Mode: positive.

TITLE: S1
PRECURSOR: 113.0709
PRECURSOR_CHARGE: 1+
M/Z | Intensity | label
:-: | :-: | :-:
69.0450 | 52 | C3H5N2+ (loss of C2H4O)
83.0605 | 10 | C4H7N2+ (loss of CH2O)
113.0709 | 100 | C5H9N2O+ precursor
END
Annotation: C5H9N2O+; most likely C5H8N2O as [M+H]+. No structure assigned. Observed at 11.7 min.
Chance of each structure for C5H8N2O [M+H]+: OCCn1ccnc1 0.19; something else 0.81

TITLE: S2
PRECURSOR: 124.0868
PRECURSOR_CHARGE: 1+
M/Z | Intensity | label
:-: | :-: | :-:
79.0545 | 2 | 
83.0605 | 7 | C4H7N2+ (loss of C2H3N)
84.0447 | 2 | 
106.0650 | 6 | 
107.0601 | 3 | C6H7N2+ (loss of NH3)
124.0867 | 100 | C6H10N3+ precursor
END
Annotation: Composition C6H10N3+; not identified further. Observed at 9.3 min.

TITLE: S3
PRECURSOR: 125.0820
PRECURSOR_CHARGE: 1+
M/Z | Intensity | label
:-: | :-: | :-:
69.0451 | 2 | C3H5N2+ (loss of C2H4N2)
83.0605 | 27 | C4H7N2+ (loss of CH2N2)
84.0446 | 4 | 
84.0558 | 9 | C3H6N3+ (loss of C2H3N)
84.0635 | 2 | 
84.0808 | 2 | 
107.0603 | 9 | 
125.0822 | 100 | C5H9N4+ precursor
END
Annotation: Composition C5H9N4+; not identified further. Observed at 11.8 min.

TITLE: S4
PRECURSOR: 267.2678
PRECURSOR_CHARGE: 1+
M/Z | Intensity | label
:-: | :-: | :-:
57.0703 | 42 | C4H9+
67.0545 | 55 | C5H7+
69.0702 | 40 | C5H9+
71.0859 | 49 | C5H11+
81.0700 | 72 | C6H9+
83.0855 | 31 | C6H11+
85.1011 | 28 | C6H13+
95.0856 | 100 | C7H11+
97.1013 | 38 | C7H13+
109.1008 | 44 | C8H13+
END
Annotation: Composition C18H35O+; not identified further. Observed at 8.5 min.

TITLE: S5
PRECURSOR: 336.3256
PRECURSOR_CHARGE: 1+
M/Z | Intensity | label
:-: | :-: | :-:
69.0702 | 75 | C5H9+
81.0700 | 89 | C6H9+
83.0857 | 62 | C6H11+
95.0856 | 83 | C7H11+
97.1011 | 77 | C7H13+
109.1011 | 50 | C8H13+
218.8686 | 51 | 
301.2888 | 57 | C22H37+ (loss of H2O + NH3)
319.2996 | 100 | C22H39O+ (loss of NH3)
336.3259 | 64 | C22H42NO+ precursor
END
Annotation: C22H42NO+; most likely C22H41NO as [M+H]+. No structure assigned. Observed at 8.6 min.

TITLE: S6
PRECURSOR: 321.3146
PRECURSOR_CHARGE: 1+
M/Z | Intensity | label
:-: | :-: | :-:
55.0547 | 26 | C4H7+
69.0702 | 67 | C5H9+
81.0700 | 54 | C6H9+
83.0856 | 55 | C6H11+
95.0855 | 64 | C7H11+
97.1010 | 52 | C7H13+
109.1011 | 38 | C8H13+
111.1169 | 29 | C8H15+
303.3037 | 39 | C22H39+ (loss of H2O)
321.3151 | 100 | C22H41O+ precursor
END
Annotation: Composition C22H41O+; not identified further. Observed at 9.0 min.

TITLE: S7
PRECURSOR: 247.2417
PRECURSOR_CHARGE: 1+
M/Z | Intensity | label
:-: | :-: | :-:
81.0699 | 35 | C6H9+
93.0699 | 29 | C7H9+
95.0855 | 31 | C7H11+
107.0855 | 26 | C8H11+
121.1010 | 46 | C9H13+
124.0867 | 44 | 
135.1168 | 56 | C10H15+
149.1322 | 31 | C11H17+ (loss of C7H14)
226.8939 | 21 | 
247.2426 | 100 | C18H31+ precursor
END
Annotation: Composition C18H31+; not identified further. Observed at 7.8 min.

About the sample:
Acquired on: Q Exactive
Run type: blank
Method: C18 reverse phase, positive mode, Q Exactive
Project: ONR Primary - Rat - plasma
MassIVE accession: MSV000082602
